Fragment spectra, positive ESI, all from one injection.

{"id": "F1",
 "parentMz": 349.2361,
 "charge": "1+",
 "peaks": [[81.0697, 41, "C6H9+"], [95.0853, 27, "C7H11+"], [109.1009, 29, "C8H13+"], [123.0437, 36, "C7H7O2+"], [141.0542, 27, "C7H9O3+"], [209.1894, 26, "C14H25O+"], [221.1165, 44, "C13H17O3+"], [313.2153, 31, "C21H29O2+ (2 H2O lost)"], [331.2257, 33, "C21H31O3+ (H2O lost)"], [349.2361, 100, "C21H33O4+ precursor"]]}
Annotation: The ion is C21H33O4+. Class: Prenol lipids. Estimated probability 1.00. Retention time: 333 s.

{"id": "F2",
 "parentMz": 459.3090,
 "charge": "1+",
 "peaks": [[71.0854, 100, "C5H11+"], [99.0438, 39, "C5H7O2+"], [99.0802, 13, "C6H11O+"], [127.0386, 14, "C6H7O3+"], [225.1270, 18, "C16H17O+"], [267.1737, 35, "C19H23O+"], [285.1844, 14, "C19H25O2+"], [297.2203, 17, "C21H29O+"], [395.2546, 15], [423.2878, 18, "C28H39O3+ (2 H2O lost)"]]}
Annotation: The ion is C28H43O5+. Estimated probability 0.93. Retention time: 334 s.

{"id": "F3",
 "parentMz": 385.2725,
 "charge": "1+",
 "peaks": [[81.0697, 92, "C6H9+"], [93.0697, 67, "C7H9+"], [95.0853, 96, "C7H11+"], [107.0853, 100, "C8H11+"], [109.1009, 61, "C8H13+"], [119.0853, 47, "C9H11+"], [121.1009, 70, "C9H13+"], [135.1165, 51, "C10H15+"], [149.1321, 50, "C11H17+"], [385.2719, 71, "C25H37O3+ precursor"]]}
Annotation: The ion is C25H37O3+. Class: Prenol lipids. Estimated probability 1.00. Retention time: 334 s.

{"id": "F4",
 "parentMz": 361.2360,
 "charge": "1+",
 "peaks": [[81.0697, 26, "C6H9+"], [95.0489, 63, "C6H7O+"], [109.1009, 100, "C8H13+"], [123.0437, 73, "C7H7O2+"], [145.1008, 33, "C11H13+"], [147.1164, 36, "C11H15+"], [155.0699, 41, "C8H11O3+"], [187.1477, 41, "C14H19+"], [189.1633, 42, "C14H21+"], [343.2259, 62, "C22H31O3+ (H2O lost)"]]}
Annotation: The ion is C22H33O4+. Class: Prenol lipids. Estimated probability 1.00. Retention time: 335 s.

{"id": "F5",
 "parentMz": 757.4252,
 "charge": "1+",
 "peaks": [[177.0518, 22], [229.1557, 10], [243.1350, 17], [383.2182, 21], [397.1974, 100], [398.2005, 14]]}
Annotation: Unknown. Retention time: 336 s.

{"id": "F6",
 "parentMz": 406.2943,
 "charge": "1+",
 "peaks": [[95.0489, 18, "C6H7O+"], [109.1010, 100, "C8H13+"], [119.0853, 14, "C9H11+"], [123.0437, 21, "C7H7O2+"], [147.1165, 20, "C11H15+"], [187.1478, 17, "C14H19+"], [189.1635, 17, "C14H21+"], [311.1996, 17, "C21H27O2+ (C3H13NO2 lost)"], [329.2103, 17, "C21H29O3+ (C3H11NO lost)"], [343.2258, 81, "C22H31O3+ (C2H9NO lost)"]]}
Annotation: The ion is C24H40NO4+. Class: Prenol lipids. Estimated probability 0.99. Retention time: 336 s.

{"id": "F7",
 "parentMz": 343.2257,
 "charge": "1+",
 "peaks": [[67.0542, 13, "C5H7+"], [95.0489, 24, "C6H7O+"], [109.1010, 100, "C8H13+"], [123.0437, 25, "C7H7O2+"], [147.1164, 15, "C11H15+"], [155.0699, 19, "C8H11O3+"], [187.1477, 13, "C14H19+"], [189.1633, 16, "C14H21+"], [311.1995, 12, "C21H27O2+ (CH4O lost)"], [343.2257, 42, "C22H31O3+ precursor"]]}
Annotation: The ion is C22H31O3+. Class: Prenol lipids. Estimated probability 1.00. May be an in-source fragment of F4. Retention time: 337 s.

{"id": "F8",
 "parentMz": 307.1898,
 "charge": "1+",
 "peaks": [[71.0854, 63, "C5H11+"], [99.0802, 69, "C6H11O+"], [109.0646, 74, "C7H9O+"], [137.0594, 100, "C8H9O2+"], [151.1113, 24, "C10H15O+"], [173.0956, 16, "C12H13O+"], [179.1063, 43, "C11H15O2+"], [191.1062, 29, "C12H15O2+"], [289.1794, 32, "C18H25O3+ (H2O lost)"], [307.1942, 18]]}
Annotation: The ion is C18H27O4+. Estimated probability 1.00. Retention time: 338 s.

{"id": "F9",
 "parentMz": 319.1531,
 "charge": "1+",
 "peaks": [[179.0334, 10, "C9H7O4+"], [197.0441, 12, "C9H9O5+"], [229.1578, 2, "C16H21O+ (C2H2O4 lost)"], [245.0802, 3, "C14H13O4+ (C4H10O lost)"], [246.0880, 16, "C14H14O4+•"], [257.1530, 10, "C17H21O2+ (CH2O3 lost)"], [272.0800, 4], [301.1425, 25, "C18H21O4+ (H2O lost)"], [302.1457, 3], [319.1530, 100, "C18H23O5+ precursor"]]}
Annotation: Likely formula C18H22O5 ([M+H]+, ion C18H23O5+). Estimated probability 0.94. Retention time: 339 s.

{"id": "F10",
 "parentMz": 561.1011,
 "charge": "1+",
 "peaks": [[245.0440, 24, "C13H9O5+"], [273.0388, 44, "C14H9O6+"], [285.0387, 24, "C15H9O6+"], [481.0905, 62, "C28H17O8+ (CH4O4 lost)"], [497.0857, 82, "C28H17O9+ (CH2O2 + H2O lost)"], [499.1014, 31, "C28H19O9+ (CH2O3 lost)"], [515.0962, 24, "C28H19O10+ (CH2O2 lost)"], [525.0803, 33, "C29H17O10+ (2 H2O lost)"], [543.0912, 85, "C29H19O11+ (H2O lost)"], [561.1011, 100, "C29H21O12+ precursor"]]}
Annotation: The ion is C29H21O12+. Estimated probability 0.99. Retention time: 339 s.

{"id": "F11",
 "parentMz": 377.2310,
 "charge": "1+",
 "peaks": [[95.0489, 66, "C6H7O+"], [95.0853, 29, "C7H11+"], [123.0437, 100, "C7H7O2+"], [155.0699, 44, "C8H11O3+"], [205.1582, 31, "C14H21O+"], [223.1686, 52, "C14H23O2+"], [309.1840, 40, "C21H25O2+ (CH8O3 lost)"], [327.1944, 38, "C21H27O3+ (CH6O2 lost)"], [359.2205, 39, "C22H31O4+ (H2O lost)"], [377.2310, 69, "C22H33O5+ precursor"]]}
Annotation: The ion is C22H33O5+. Class: Prenol lipids. Estimated probability 1.00. Retention time: 341 s.

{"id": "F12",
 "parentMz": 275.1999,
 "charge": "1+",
 "peaks": [[93.0697, 12, "C7H9+"], [95.0853, 13, "C7H11+"], [119.0853, 14, "C9H11+"], [121.1009, 19, "C9H13+"], [133.1009, 23, "C10H13+"], [147.1164, 27, "C11H15+"], [161.1321, 40, "C12H17+"], [239.1788, 12, "C18H23+ (2 H2O lost)"], [257.1894, 12, "C18H25O+ (H2O lost)"], [275.2000, 100, "C18H27O2+ precursor"]]}
Annotation: The ion is C18H27O2+. Class: Fatty Acyls. Estimated probability 1.00. Retention time: 343 s.

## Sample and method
Sample origin: Alternaria
Instrument: Q Exactive
Study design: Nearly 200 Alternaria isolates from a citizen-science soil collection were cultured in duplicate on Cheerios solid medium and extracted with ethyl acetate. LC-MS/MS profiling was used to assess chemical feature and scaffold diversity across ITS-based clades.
Material: fungal culture extract
Time: 3 weeks
Method: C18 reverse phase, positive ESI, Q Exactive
Extract: ethyl acetate
Project: Chemical and Genetic Fungal Diversity
